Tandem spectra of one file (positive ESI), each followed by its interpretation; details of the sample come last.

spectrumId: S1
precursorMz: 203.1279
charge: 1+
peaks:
  57.0344: 164  # C3H5O+ loss of C7H14O3
  67.0551: 92  # C5H7+ loss of C5H12O4
  69.0707: 116  # C5H9+ loss of C5H10O4
  71.0499: 210  # C4H7O+ loss of C6H12O3
  79.0550: 290  # C6H7+ loss of C4H12O4
  81.0706: 160  # C6H9+ loss of C4H10O4
  85.0655: 66  # C5H9O+ loss of C5H10O3
  86.0971: 58
  91.0549: 53  # C7H7+ loss of C3H12O4
  93.0705: 367  # C7H9+ loss of C3H10O4
  95.0498: 71  # C6H7O+ loss of C4H12O3
  95.0861: 96  # C7H11+ loss of C3H8O4
  97.0654: 337  # C6H9O+ loss of C4H10O3
  105.0704: 151  # C8H9+ loss of C2H10O4
  107.0860: 999  # C8H11+ loss of C2H8O4
  109.0654: 58  # C7H9O+ loss of C3H10O3
  115.0758: 90  # C6H11O2+ loss of C4H8O2
  121.1016: 605  # C9H13+ loss of CH6O4
  123.0808: 78  # C8H11O+ loss of C2H8O3
  125.0601: 103  # C7H9O2+ loss of C3H10O2
  125.0964: 109  # C8H13O+ loss of C2H6O3
  131.0858: 149  # C10H11+ loss of H8O4
  139.1120: 124  # C9H15O+ loss of CH2O2 + H2O
  143.1069: 66  # C8H15O2+ loss of C2H4O2
  149.0964: 646  # C10H13O+ loss of 3 H2O
  157.1015: 60
  161.0961: 52
  167.1069: 259  # C10H15O2+ loss of 2 H2O
-> Likely formula C10H18O4 ([M+H]+, ion C10H19O4+). tR 10.1 min.

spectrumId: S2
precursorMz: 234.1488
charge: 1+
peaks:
  55.0552: 43  # C4H7+ loss of C10H13NO2
  59.0501: 49  # C3H7O+ loss of C11H13NO
  84.0816: 36  # C5H10N+ loss of C9H10O2
  86.0972: 36  # C5H12N+ loss of C9H8O2
  97.0654: 38  # C6H9O+ loss of C8H11NO
  107.0859: 44  # C8H11+ loss of C6H9NO2
  111.0445: 41  # C6H7O2+ loss of C8H13N
  111.0811: 43  # C7H11O+ loss of C7H9NO
  125.0965: 84  # C8H13O+ loss of C6H7NO
  135.0808: 35  # C9H11O+ loss of C5H9NO
  141.0912: 59  # C8H13O2+ loss of C6H7N
  148.0760: 171  # C9H10NO+ loss of C5H10O
  153.0914: 99  # C9H13O2+ loss of C5H7N
  155.0705: 48
  157.0864: 44
  171.1022: 82
  173.0816: 36
  176.1074: 227  # C11H14NO+ loss of C3H6O
  181.0867: 43
  188.0722: 50
  188.1067: 49
  192.1028: 40  # C11H14NO2+ loss of C3H6
  192.1388: 271  # C12H18NO+ loss of C2H2O
  199.0972: 116
  201.1151: 81  # C13H15NO+•
  216.1386: 385  # C14H18NO+ loss of H2O
  217.1070: 54
  234.1493: 999  # precursor
-> Best ion formula, uncertain: C14H20NO2+. tR 10.1 min.

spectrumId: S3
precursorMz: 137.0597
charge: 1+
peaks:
  56.9432: 21
  57.0707: 16
  65.0395: 19
  67.0551: 142  # C5H7+ loss of C3H2O2
  72.9380: 33
  74.9536: 67
  77.0392: 14
  79.0550: 121  # C6H7+ loss of C2H2O2
  81.0343: 28  # C5H5O+ loss of C3H4O
  81.0706: 563  # C6H9+ loss of C2O2
  90.9483: 133
  91.0549: 334  # C7H7+ loss of CH2O2
  93.0705: 361  # C7H9+ loss of CO2
  94.0419: 71  # C6H6O+•
  95.0498: 98  # C6H7O+ loss of C2H2O
  95.0862: 260
  105.0453: 24
  107.0498: 18
  109.0653: 395  # C7H9O+ loss of CO
  109.1017: 100
  110.0356: 22
  110.0605: 20
  118.9431: 72
  119.0496: 163  # C8H7O+ loss of H2O
  119.0861: 28
  120.0449: 24
  122.0366: 102  # C7H6O2+•
  137.0600: 999  # precursor
-> The ion is C8H9O2+. tR 10.1 min.

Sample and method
Source: Mus musculus
Instrument: Q-Exactive
Study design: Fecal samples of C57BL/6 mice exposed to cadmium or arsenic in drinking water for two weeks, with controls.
Run details: method: nanoLC Q-Exactive positive DDA; medium: drinking water; strain: C57BL/6; material: feces; time: 2 weeks exposure
Title: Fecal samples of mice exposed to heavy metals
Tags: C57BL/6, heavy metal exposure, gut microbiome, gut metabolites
